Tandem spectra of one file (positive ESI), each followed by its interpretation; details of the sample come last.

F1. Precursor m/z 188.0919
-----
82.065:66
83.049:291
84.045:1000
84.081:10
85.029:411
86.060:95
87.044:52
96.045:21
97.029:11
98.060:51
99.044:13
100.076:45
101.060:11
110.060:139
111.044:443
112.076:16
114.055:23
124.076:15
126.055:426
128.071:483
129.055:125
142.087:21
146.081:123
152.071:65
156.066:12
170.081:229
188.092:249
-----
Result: The ion is C8H14NO4+. Possibly formed in the source. Estimated probability 1.00. It comes off at 1.1 min.
Peaks: m/z 82.065 C5H8N+ | m/z 83.049 C5H7O+ | m/z 84.045 C4H6NO+ | m/z 85.029 C4H5O2+ | m/z 86.060 C4H8NO+ | m/z 87.044 C4H7O2+ | m/z 98.060 C5H8NO+ loss of C3H6O3 | m/z 100.076 C5H10NO+ loss of C3H4O3 | m/z 110.060 C6H8NO+ loss of C2H6O3 | m/z 111.044 C6H7O2+ loss of C2H7NO2 | m/z 126.055 C6H8NO2+ loss of C2H6O2 | m/z 128.071 C6H10NO2+ loss of C2H4O2 | m/z 129.055 C6H9O3+ loss of C2H5NO | m/z 146.081 C6H12NO3+ loss of C2H2O | m/z 152.071 C8H10NO2+ loss of 2 H2O | m/z 170.081 C8H12NO3+ loss of H2O | m/z 188.092 C8H14NO4+ precursor

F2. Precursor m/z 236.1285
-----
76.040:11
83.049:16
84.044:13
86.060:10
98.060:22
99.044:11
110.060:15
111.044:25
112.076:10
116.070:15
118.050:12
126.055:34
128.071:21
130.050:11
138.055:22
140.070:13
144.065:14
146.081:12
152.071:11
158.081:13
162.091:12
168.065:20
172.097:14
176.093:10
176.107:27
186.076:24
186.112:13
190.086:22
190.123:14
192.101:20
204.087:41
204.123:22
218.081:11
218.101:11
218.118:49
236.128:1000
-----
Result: The ion is C13H18NO3+. Estimated probability 0.99. It comes off at 1.1 min.
Peaks: m/z 76.040 C2H6NO2+ | m/z 83.049 C5H7O+ | m/z 84.044 C4H6NO+ | m/z 86.060 C4H8NO+ | m/z 98.060 C5H8NO+ | m/z 99.044 C5H7O2+ | m/z 110.060 C6H8NO+ | m/z 111.044 C6H7O2+ | m/z 112.076 C6H10NO+ | m/z 116.070 C5H10NO2+ | m/z 118.050 C4H8NO3+ | m/z 126.055 C6H8NO2+ | m/z 128.071 C6H10NO2+ | m/z 130.050 C5H8NO3+ | m/z 138.055 C7H8NO2+ loss of C6H10O | m/z 140.070 C7H10NO2+ loss of C6H8O | m/z 144.065 C6H10NO3+ loss of C7H8 | m/z 146.081 C6H12NO3+ loss of C7H6 | m/z 152.071 C8H10NO2+ loss of C5H8O | m/z 158.081 C7H12NO3+ loss of C6H6 | m/z 162.091 C10H12NO+ loss of C3H6O2 | m/z 168.065 C8H10NO3+ loss of C5H8 | m/z 172.097 C8H14NO3+ loss of C5H4 | m/z 176.107 C11H14NO+ loss of C2H4O2 | m/z 186.112 C9H16NO3+ loss of C4H2 | m/z 190.086 C11H12NO2+ loss of C2H6O | m/z 190.123 C12H16NO+ loss of CH2O2 | m/z 192.101 C11H14NO2+ loss of C2H4O | m/z 218.118 C13H16NO2+ loss of H2O | m/z 236.128 C13H18NO3+ precursor

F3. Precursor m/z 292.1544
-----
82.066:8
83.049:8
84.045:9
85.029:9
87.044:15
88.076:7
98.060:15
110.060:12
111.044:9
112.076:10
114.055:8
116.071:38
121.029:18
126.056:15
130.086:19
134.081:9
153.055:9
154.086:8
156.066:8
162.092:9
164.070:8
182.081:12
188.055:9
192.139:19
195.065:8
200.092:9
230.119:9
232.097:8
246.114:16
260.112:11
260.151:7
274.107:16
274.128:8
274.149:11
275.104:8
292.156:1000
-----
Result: The ion is C16H22NO4+. Estimated probability 0.94. It comes off at 1.2 min.
Peaks: m/z 82.066 C5H8N+ | m/z 83.049 C5H7O+ | m/z 84.045 C4H6NO+ | m/z 85.029 C4H5O2+ | m/z 87.044 C4H7O2+ | m/z 88.076 C4H10NO+ | m/z 98.060 C5H8NO+ | m/z 110.060 C6H8NO+ | m/z 111.044 C6H7O2+ | m/z 112.076 C6H10NO+ | m/z 114.055 C5H8NO2+ | m/z 116.071 C5H10NO2+ | m/z 121.029 C7H5O2+ | m/z 126.056 C6H8NO2+ | m/z 130.086 C6H12NO2+ | m/z 134.081 C5H12NO3+ | m/z 153.055 C8H9O3+ | m/z 154.086 C8H12NO2+ | m/z 156.066 C7H10NO3+ | m/z 162.092 C10H12NO+ | m/z 164.070 C9H10NO2+ | m/z 182.081 C9H12NO3+ | m/z 192.139 C12H18NO+ | m/z 195.065 C10H11O4+ loss of C6H11N | m/z 200.092 C9H14NO4+ loss of C7H8 | m/z 230.119 C14H16NO2+ loss of C2H6O2 | m/z 232.097 C13H14NO3+ loss of C3H8O | m/z 246.114 C14H16NO3+ loss of C2H6O | m/z 292.156 C16H22NO4+ precursor

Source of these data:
Source given for the study: environmental samples
MS platform: Q Exactive
Run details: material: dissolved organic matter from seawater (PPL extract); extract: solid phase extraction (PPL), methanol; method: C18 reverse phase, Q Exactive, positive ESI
Dataset: Lab ETNP 2017 and 2018
Tags: DOM, marine metabolomes
